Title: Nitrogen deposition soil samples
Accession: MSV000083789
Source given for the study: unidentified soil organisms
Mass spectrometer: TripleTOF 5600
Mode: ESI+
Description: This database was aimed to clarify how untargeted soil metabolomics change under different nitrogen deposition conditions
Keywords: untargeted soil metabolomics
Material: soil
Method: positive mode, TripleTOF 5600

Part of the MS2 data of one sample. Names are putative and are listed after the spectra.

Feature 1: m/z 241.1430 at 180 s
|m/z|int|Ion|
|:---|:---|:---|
|83.050|17|C5H7O+|
|91.056|35||
|93.071|41|C7H9+|
|95.086|22|C7H11+|
|107.086|21|C8H11+|
|109.102|28|C8H13+|
|121.101|20|C9H13+|
|129.072|17|C10H9+|
|135.116|31|C10H15+|
|137.097|100|C9H13O+|
|163.115|15||
|177.128|58|C12H17O+ (CH2O2 + H2O lost)|
|181.088|23|C10H13O3+ (C3H8O lost)|
|195.140|36||
Feature 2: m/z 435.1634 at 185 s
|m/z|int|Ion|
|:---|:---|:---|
|145.063|11||
|153.055|11|C8H9O3+|
|157.082|17||
|167.071|47|C9H11O3+|
|173.057|12||
|181.049|100|C9H9O4+|
|221.076|15||
|233.079|57||
|263.094|27|C14H15O5+|
|339.119|13||
|355.126|12||
|387.145|35|C21H23O7+ (CH4O2 lost)|
|417.154|57|C22H25O8+ (H2O lost)|
|435.158|17||
Feature 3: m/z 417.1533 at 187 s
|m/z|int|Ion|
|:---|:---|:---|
|123.051|5||
|167.070|100|C9H11O3+|
|173.053|11||
|181.051|8|C9H9O4+|
|235.090|6||
|387.148|24|C21H23O7+ (CH2O lost)|
|417.152|79|C22H25O8+ (precursor)|
Feature 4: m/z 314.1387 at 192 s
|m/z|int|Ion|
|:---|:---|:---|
|77.040|14|C6H5+|
|91.055|36|C7H7+|
|93.071|18|C7H9+|
|103.056|20||
|117.033|17|C8H5O+|
|119.049|18|C8H7O+|
|121.065|100|C8H9O+|
|136.052|19||
|136.077|11|C8H10NO+|
|145.029|32|C9H5O2+|
|151.074|35|C9H11O2+|
|164.072|50|C9H10NO2+|
|177.055|50|C10H9O3+|
|314.138|17|C18H20NO4+ (precursor)|
Feature 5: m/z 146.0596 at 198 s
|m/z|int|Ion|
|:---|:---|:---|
|55.940|5||
|63.024|3||
|65.041|19||
|72.938|13||
|77.040|3||
|84.962|4||
|89.039|16|C7H5+ (C2H3NO lost)|
|90.046|17||
|91.055|100|C7H7+ (C2HNO lost)|
|100.959|4||
|117.057|41||
|118.066|83|C8H8N+ (CO lost)|
|128.047|4||
|146.062|10|C9H8NO+ (precursor)|
Feature 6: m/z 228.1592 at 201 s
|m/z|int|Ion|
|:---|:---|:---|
|67.055|43|C5H7+|
|69.072|47||
|79.055|66|C6H7+|
|81.072|59||
|84.958|29||
|91.055|91|C7H7+|
|93.072|33|C7H9+|
|105.071|65|C8H9+|
|119.086|83|C9H11+|
|133.101|39|C10H13+ (C2H9NO3 lost)|
|147.118|100|C11H15+ (CH7NO3 lost)|
|157.102|85|C12H13+ (H9NO3 lost)|
|165.130|30||
|211.132|37|C12H19O3+ (NH3 lost)|
Feature 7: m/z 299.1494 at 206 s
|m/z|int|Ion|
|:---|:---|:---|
|57.039|22||
|69.035|45|C4H5O+|
|69.071|29|C5H9+|
|83.049|21|C5H7O+|
|85.030|16|C4H5O2+|
|91.056|33|C7H7+|
|105.072|18||
|107.086|100|C8H11+|
|135.082|65|C9H11O+|
|147.067|14|C6H11O4+|
|265.021|57||
|267.026|19||
|281.050|26||
|283.043|26||
Feature 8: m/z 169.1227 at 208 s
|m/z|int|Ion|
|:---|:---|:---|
|41.042|25||
|55.057|25||
|65.041|15||
|67.057|50||
|77.038|13|C6H5+ (C4H12O2 lost)|
|79.055|36|C6H7+ (C4H10O2 lost)|
|81.071|100|C6H9+ (C4H8O2 lost)|
|91.054|53|C7H7+ (C3H10O2 lost)|
|94.980|11||
|100.026|11||
|103.055|11|C8H7+ (C2H10O2 lost)|
|111.006|16||
|123.116|16|C9H15+ (CH2O2 lost)|
|135.011|32||
Feature 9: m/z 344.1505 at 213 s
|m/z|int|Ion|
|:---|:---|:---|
|89.042|12||
|91.057|10||
|98.982|12||
|107.073|7||
|117.032|24|C8H5O+|
|134.035|11||
|145.029|67|C9H5O2+|
|151.072|17||
|151.113|8|C10H15O+|
|152.062|9||
|177.054|100|C10H9O3+|
|273.179|7||
|326.254|6||
|327.079|25||
Feature 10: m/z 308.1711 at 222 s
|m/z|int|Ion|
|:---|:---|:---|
|41.042|5||
|43.020|5||
|59.051|36||
|67.057|4||
|69.035|100|C4H5O+|
|87.045|63|C4H7O2+|
|101.060|77|C5H9O2+|
|119.071|53|C5H11O3+|
|155.070|33|C8H11O3+|
|171.119|3||
|173.080|22|C8H13O4+|
|187.097|6|C9H15O4+|
|205.107|25|C9H17O5+|
|259.117|8|C12H19O6+ (CH7NO lost)|
Feature 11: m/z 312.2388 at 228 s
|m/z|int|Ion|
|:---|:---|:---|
|45.036|58||
|57.070|10|C4H9+|
|81.073|5||
|89.060|100|C4H9O2+|
|101.093|6||
|101.100|28||
|103.078|4||
|117.092|4|C6H13O2+|
|133.086|29|C6H13O3+|
|145.124|14|C8H17O2+|
|177.113|3||
|189.145|14||
|239.151|18|C10H23O6+ (C4H11N lost)|
|295.211|57|C14H31O6+ (NH3 lost)|
Feature 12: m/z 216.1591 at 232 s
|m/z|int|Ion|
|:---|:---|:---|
|55.055|27|C4H7+|
|67.056|29|C5H7+|
|69.072|77||
|79.056|44||
|81.072|27||
|91.056|39|C7H7+|
|93.070|59|C7H9+|
|95.087|37|C7H11+|
|107.087|36|C8H11+|
|135.117|94|C10H15+ (CH7NO3 lost)|
|152.144|82|C10H18N+ (CH2O2 + H2O lost)|
|153.130|31||
|180.137|100|C11H18NO+ (2 H2O lost)|
|198.149|88|C11H20NO2+ (H2O lost)|
Feature 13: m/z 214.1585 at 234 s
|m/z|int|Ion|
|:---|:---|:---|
|129.071|14|C10H9+ (C5H11N lost)|
|144.082|45|C10H10N+ (C5H10 lost)|
|145.088|20||
|156.082|43|C11H10N+ (C4H10 lost)|
|158.098|32||
|168.080|23||
|169.088|20||
|170.096|39|C12H12N+ (C3H8 lost)|
|171.103|61||
|172.111|28|C12H14N+ (C3H6 lost)|
|184.114|35|C13H14N+ (C2H6 lost)|
|198.126|59|C14H16N+ (CH4 lost)|
|199.134|19||
|214.159|100|C15H20N+ (precursor)|
Feature 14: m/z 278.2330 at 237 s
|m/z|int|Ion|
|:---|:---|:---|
|43.058|2||
|44.052|2||
|56.052|3||
|57.069|2|C4H9+|
|72.083|5||
|88.076|31|C4H10NO+|
|104.071|6|C4H10NO2+|
|118.081|4||
|132.103|8|C6H14NO2+|
|149.034|2||
|166.104|5||
|186.185|45|C11H24NO+ (C3H8O3 lost)|
|230.211|21|C13H28NO2+ (CH4O2 lost)|
|278.233|100|C14H32NO4+ (precursor)|
Feature 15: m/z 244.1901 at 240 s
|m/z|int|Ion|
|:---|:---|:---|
|55.018|17|C3H3O+|
|72.938|27||
|79.056|36|C6H7+|
|81.071|70|C6H9+|
|83.087|21||
|91.055|60|C7H7+|
|95.085|45|C7H11+|
|101.949|32||
|105.070|24|C8H9+|
|113.965|55||
|131.084|40||
|163.146|22||
|173.133|45|C13H17+ (H9NO3 lost)|
|209.152|100|C13H21O2+ (H2O + NH3 lost)|
Feature 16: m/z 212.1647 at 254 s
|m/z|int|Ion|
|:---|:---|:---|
|55.057|26||
|67.056|66||
|77.040|33|C6H5+|
|79.055|75|C6H7+|
|81.071|100|C6H9+|
|91.054|69|C7H7+|
|93.070|72|C7H9+|
|97.066|21|C6H9O+|
|107.087|44|C8H11+|
|121.101|42|C9H13+ (C3H9NO2 lost)|
|131.086|29|C10H11+ (C2H11NO2 lost)|
|135.119|23||
|149.131|33|C11H17+ (CH5NO2 lost)|
|159.117|22|C12H15+ (2 H2O + NH3 lost)|
Feature 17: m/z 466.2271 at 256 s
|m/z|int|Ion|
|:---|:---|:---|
|69.035|100|C4H5O+|
|87.046|21|C4H7O2+|
|155.071|70|C8H11O3+|
|173.079|38||
|191.090|14||
|241.109|37|C12H17O5+|
|259.119|41|C12H19O6+|
|277.125|41||
|327.146|16||
|345.151|24||
|363.157|34||
|363.175|19||
|431.213|35||
|449.082|20||
Feature 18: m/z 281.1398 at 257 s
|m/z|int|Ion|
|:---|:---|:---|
|41.042|5||
|46.069|8||
|57.073|33||
|59.052|3||
|85.066|30|C5H9O+|
|91.055|26|C7H7+|
|147.044|100|C9H7O2+|
|150.028|20||
|151.032|30||
|265.021|20||
Feature 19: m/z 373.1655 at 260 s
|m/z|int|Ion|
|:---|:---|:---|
|95.050|5|C6H7O+|
|123.044|72|C7H7O2+|
|137.061|4||
|147.045|7|C9H7O2+|
|165.055|5|C9H9O3+|
|177.055|18|C10H9O3+|
|221.117|11|C13H17O3+|
|233.121|5||
|267.062|4||
|268.997|7||
|269.082|4||
|299.091|100|C17H15O5+ (C4H10O lost)|
|355.156|21|C21H23O5+ (H2O lost)|
|357.068|5||
Feature 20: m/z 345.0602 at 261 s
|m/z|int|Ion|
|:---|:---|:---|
|203.034|9|C11H7O4+|
|229.050|7|C13H9O4+|
|241.015|6||
|242.022|13||
|285.042|13|C15H9O6+ (C2H4O2 lost)|
|287.021|9||
|312.020|8||
|313.035|45|C16H9O7+ (CH4O lost)|
|314.041|5||
|315.010|29||
|329.024|9||
|329.176|7||
|330.038|51||
|345.060|100|C17H13O8+ (precursor)|

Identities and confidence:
1 (241.1430): C13H21O4+; most likely C13H20O4 as [M+H]+. No structure assigned.
2 (435.1634): C22H27O9+; most likely C22H26O9 as [M+H]+. No structure assigned. Likely class: Furanoid lignans.
Structure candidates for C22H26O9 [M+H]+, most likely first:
  Ciwujiatone, COc1cc(C(=O)C2COC(c3cc(OC)c(O)c(OC)c3)C2CO)cc(OC)c1O 45%
  something else 55%
3 (417.1533): The ion is C22H25O8+.
Structure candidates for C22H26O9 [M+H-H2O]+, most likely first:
  Ciwujiatone, COc1cc(C(=O)C2COC(c3cc(OC)c(O)c(OC)c3)C2CO)cc(OC)c1O 34%
  something else 66%
4 (314.1387): The ion is C18H20NO4+.
5 (146.0596): The ion is C9H8NO+. Likely class: Indoles and derivatives.
6 (228.1592): Level 3: related to the [M+H]+ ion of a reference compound, NC(CCCCCC(=O)O)CCCCC(=O)O, with -H2O (-18.0106 Da). (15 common, 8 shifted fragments) Ion formula C12H22NO3+. The link is tentative.
7 (299.1494): C15H23O6+; most likely C15H22O6 as [M+H]+. No structure assigned.
Structure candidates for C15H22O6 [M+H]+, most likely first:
  Cc1ccc(C2OC(CO)C(O)C(C(O)CO)O2)cc1C 17%
  Cc1ccc(C2OCC(O)C(C(O)C(O)CO)O2)cc1C 4%
  something else 79%
8 (169.1227): The ion is C10H17O2+. This ion alone may not settle the call.
9 (344.1505): The ion is C19H22NO5+.
10 (308.1711): C13H26NO7+; most likely C13H22O7 as [M+NH4]+. No structure assigned. Likely class: Carboxylic acids and derivatives.
Structure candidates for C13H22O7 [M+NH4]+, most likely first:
  COC(=O)CC(C)OC(=O)CC(C)OC(=O)CC(C)O 46%
  something else 54%
11 (312.2388): C14H34NO6+; most likely C14H30O6 as [M+NH4]+. No structure assigned. Likely class: Organooxygen compounds.
Structure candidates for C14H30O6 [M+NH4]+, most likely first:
  2-[2-[2-[2-(2-butoxyethoxy)ethoxy]ethoxy]ethoxy]ethanol, CCCCOCCOCCOCCOCCOCCO 46%
  something else 54%
12 (216.1591): C11H22NO3+; most likely C11H21NO3 as [M+H]+. No structure assigned.
Structure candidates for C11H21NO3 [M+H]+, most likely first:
  11-amino-11-oxoundecanoic acid, NC(=O)CCCCCCCCCC(=O)O (in silico) 19%
  11-amino-2-oxoundecanoic acid, NCCCCCCCCCC(=O)C(=O)O 3%
  something else 78%
13 (214.1585): The ion is C15H20N+.
14 (278.2330): C14H32NO4+; most likely C14H31NO4 as [M+H]+. No structure assigned. Likely class: Organonitrogen compounds.
Structure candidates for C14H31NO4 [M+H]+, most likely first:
  CCCCCCCC[N+]([O-])(CCO)CCOCCO (in silico) 18%
  3-[2,3-dihydroxypropyl(octyl)amino]propane-1,2-diol, CCCCCCCCN(CC(O)CO)CC(O)CO 4%
  something else 78%
15 (244.1901): The ion is C13H26NO3+.
16 (212.1647): The ion is C12H22NO2+.
17 (466.2271): The ion is C20H36NO11+. Likely class: Carboxylic acids and derivatives.
18 (281.1398): C15H21O5+; most likely C15H20O5 as [M+H]+. No structure assigned.
19 (373.1655): C21H25O6+; most likely C21H24O6 as [M+H]+. No structure assigned.
20 (345.0602): C17H13O8+; most likely C17H12O8 as [M+H]+. No structure assigned.
Structure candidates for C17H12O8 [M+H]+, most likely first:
  COc1cc2c(=O)oc3c(OC)c(O)cc4c(=O)oc(c1OC)c2c34 37%
  COc1c(OC)c2oc(=O)c3cc(O)c(O)c4oc(=O)c(c1C)c2c43 13%
  COc1cc2c(=O)oc3c(OC)c(OC)cc4c(=O)oc(c1O)c2c34 10%
  COc1cc2oc(=O)c3c(OC)c(O)cc4oc(=O)c(c1OC)c2c43 3%
  something else 37%
